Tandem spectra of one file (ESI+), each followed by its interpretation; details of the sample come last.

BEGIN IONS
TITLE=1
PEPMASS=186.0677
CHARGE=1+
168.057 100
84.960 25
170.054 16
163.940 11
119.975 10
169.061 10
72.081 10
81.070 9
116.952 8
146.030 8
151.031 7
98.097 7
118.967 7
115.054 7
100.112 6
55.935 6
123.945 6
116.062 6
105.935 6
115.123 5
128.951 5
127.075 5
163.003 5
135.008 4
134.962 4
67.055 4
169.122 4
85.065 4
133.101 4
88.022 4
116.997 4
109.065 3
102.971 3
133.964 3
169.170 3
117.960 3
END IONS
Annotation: The ion is C9H13ClNO+. Likely class: Benzene and substituted derivatives. Possibly formed in the source. Confidence 0.93. It comes off at 183 s.
Peaks:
  m/z 67.055 C5H7+
  m/z 72.081 C4H10N+
  m/z 81.070 C6H9+
  m/z 98.097 C6H12N+ loss of C3HClO
  m/z 151.031 C9H8Cl+ loss of H2O + NH3
  m/z 168.057 C9H11ClN+ loss of H2O

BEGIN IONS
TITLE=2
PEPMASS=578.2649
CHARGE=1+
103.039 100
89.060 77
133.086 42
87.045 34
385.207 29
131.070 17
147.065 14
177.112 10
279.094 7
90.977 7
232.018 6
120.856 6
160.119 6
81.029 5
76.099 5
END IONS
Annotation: C22H44NO16+; most likely C22H40O16 as [M+NH4]+. No structure assigned. Likely class: Organooxygen compounds. Confidence 0.98. It comes off at 140 s.
Chance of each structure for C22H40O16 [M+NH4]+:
  O=C(COCCOCCOCCOCCOCCOCCOCCO)OC1OC(C(=O)O)C(O)C(O)C1O (in silico) 14%
  none of these 86%
Peaks:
  m/z 87.045 C4H7O2+
  m/z 89.060 C4H9O2+
  m/z 103.039 C4H7O3+
  m/z 131.070 C6H11O3+
  m/z 133.086 C6H13O3+
  m/z 147.065 C6H11O4+
  m/z 177.112 C8H17O4+
  m/z 385.207 C16H33O10+

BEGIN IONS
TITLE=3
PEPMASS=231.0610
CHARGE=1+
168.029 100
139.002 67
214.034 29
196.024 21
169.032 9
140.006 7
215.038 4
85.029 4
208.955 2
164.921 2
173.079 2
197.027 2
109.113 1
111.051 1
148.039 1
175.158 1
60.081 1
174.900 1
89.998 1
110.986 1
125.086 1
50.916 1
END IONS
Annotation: The ion is C8H11N2O6+. This ion alone may not settle the call. Confidence 0.96. It comes off at 34 s.
Peaks:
  m/z 85.029 C4H5O2+
  m/z 168.029 C7H6NO4+ loss of CH5NO2
  m/z 196.024 C8H6NO5+ loss of H2O + NH3
  m/z 214.034 C8H8NO6+ loss of NH3

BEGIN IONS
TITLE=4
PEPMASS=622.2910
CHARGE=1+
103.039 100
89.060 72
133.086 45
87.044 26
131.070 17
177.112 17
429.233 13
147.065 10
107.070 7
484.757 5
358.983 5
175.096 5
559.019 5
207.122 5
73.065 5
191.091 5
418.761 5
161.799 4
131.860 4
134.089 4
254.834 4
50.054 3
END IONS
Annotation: C24H48NO17+; most likely C24H44O17 as [M+NH4]+. No structure assigned. Likely class: Organooxygen compounds. Confidence 0.95. It comes off at 146 s.
Chance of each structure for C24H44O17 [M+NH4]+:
  O=C(COCCOCCOCCOCCOCCOCCOCCOCCO)OC1OC(C(=O)O)C(O)C(O)C1O (in silico) 14%
  none of these 86%
Peaks:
  m/z 73.065 C4H9O+
  m/z 87.044 C4H7O2+
  m/z 89.060 C4H9O2+
  m/z 103.039 C4H7O3+
  m/z 107.070 C4H11O3+
  m/z 131.070 C6H11O3+
  m/z 133.086 C6H13O3+
  m/z 147.065 C6H11O4+
  m/z 175.096 C8H15O4+
  m/z 177.112 C8H17O4+
  m/z 191.091 C8H15O5+
  m/z 207.122 C9H19O5+
  m/z 429.233 C18H37O11+

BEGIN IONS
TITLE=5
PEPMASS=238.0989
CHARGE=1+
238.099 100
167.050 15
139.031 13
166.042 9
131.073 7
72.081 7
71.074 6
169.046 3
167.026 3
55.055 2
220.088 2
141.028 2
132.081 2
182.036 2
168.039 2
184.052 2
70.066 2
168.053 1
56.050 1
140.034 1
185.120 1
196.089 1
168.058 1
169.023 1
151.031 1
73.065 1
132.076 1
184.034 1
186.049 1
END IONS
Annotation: The ion is C13H17ClNO+. Likely class: Oxazinanes. Confidence 1.00. It comes off at 161 s.
Peaks:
  m/z 55.055 C4H7+
  m/z 56.050 C3H6N+
  m/z 70.066 C4H8N+
  m/z 72.081 C4H10N+
  m/z 131.073 C9H9N+•
  m/z 132.081 C9H10N+
  m/z 139.031 C8H8Cl+ loss of C5H9NO
  m/z 151.031 C9H8Cl+ loss of C4H9NO
  m/z 166.042 C9H9ClN+ loss of C4H8O
  m/z 167.026 C9H8ClO+ loss of C4H9N
  m/z 167.050 C9H10ClN+•
  m/z 168.058 C9H11ClN+ loss of C4H6O
  m/z 182.036 C9H9ClNO+ loss of C4H8
  m/z 184.052 C9H11ClNO+ loss of C4H6
  m/z 196.089 C11H15ClN+ loss of C2H2O
  m/z 220.088 C13H15ClN+ loss of H2O
  m/z 238.099 precursor

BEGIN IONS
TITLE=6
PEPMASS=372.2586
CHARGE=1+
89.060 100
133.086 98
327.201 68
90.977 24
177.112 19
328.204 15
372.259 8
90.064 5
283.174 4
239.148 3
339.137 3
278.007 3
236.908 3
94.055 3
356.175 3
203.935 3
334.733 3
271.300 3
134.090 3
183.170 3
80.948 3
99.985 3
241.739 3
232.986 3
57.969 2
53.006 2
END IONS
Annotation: C16H38NO8+; most likely C16H34O8 as [M+NH4]+. No structure assigned. Likely class: Organooxygen compounds. Confidence 0.92. It comes off at 133 s.
Chance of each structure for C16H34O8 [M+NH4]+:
  CCOCCOCCOCCOCCOCCOCCOCCO 20%
  none of these 80%
Peaks:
  m/z 89.060 C4H9O2+
  m/z 133.086 C6H13O3+
  m/z 177.112 C8H17O4+
  m/z 327.201 C14H31O8+ loss of C2H7N
  m/z 372.259 precursor

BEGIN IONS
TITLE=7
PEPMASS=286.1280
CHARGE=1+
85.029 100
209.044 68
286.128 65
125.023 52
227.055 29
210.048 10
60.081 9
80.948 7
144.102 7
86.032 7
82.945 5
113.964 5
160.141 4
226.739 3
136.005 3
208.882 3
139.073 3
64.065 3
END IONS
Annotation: The ion is C13H20NO6+. Confidence 0.99. It comes off at 25 s.
Peaks:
  m/z 60.081 C3H10N+
  m/z 85.029 C4H5O2+
  m/z 125.023 C6H5O3+
  m/z 144.102 C7H14NO2+
  m/z 209.044 C10H9O5+ loss of C3H11NO
  m/z 227.055 C10H11O6+ loss of C3H9N
  m/z 286.128 precursor

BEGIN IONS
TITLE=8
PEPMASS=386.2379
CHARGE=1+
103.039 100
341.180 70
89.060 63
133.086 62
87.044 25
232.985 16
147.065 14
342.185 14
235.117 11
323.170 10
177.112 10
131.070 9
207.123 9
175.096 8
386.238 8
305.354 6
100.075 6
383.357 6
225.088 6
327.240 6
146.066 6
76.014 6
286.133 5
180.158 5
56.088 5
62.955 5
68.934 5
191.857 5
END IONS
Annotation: C16H36NO9+; most likely C16H32O9 as [M+NH4]+. No structure assigned. Confidence 0.94. It comes off at 135 s.
Chance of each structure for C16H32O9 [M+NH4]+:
  CCOC(=O)COCCOCCOCCOCCOCCOCCO 14%
  none of these 86%
Peaks:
  m/z 87.044 C4H7O2+
  m/z 89.060 C4H9O2+
  m/z 103.039 C4H7O3+
  m/z 131.070 C6H11O3+
  m/z 133.086 C6H13O3+
  m/z 147.065 C6H11O4+
  m/z 175.096 C8H15O4+
  m/z 177.112 C8H17O4+
  m/z 207.123 C9H19O5+
  m/z 323.170 C14H27O8+ loss of C2H9NO
  m/z 341.180 C14H29O9+ loss of C2H7N
  m/z 386.238 precursor

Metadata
Sample origin: Homo sapiens
Instrument: Q Exactive
Sample metadata: material: blood plasma
Title: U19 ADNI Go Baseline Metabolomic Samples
Tags: plasma
MassIVE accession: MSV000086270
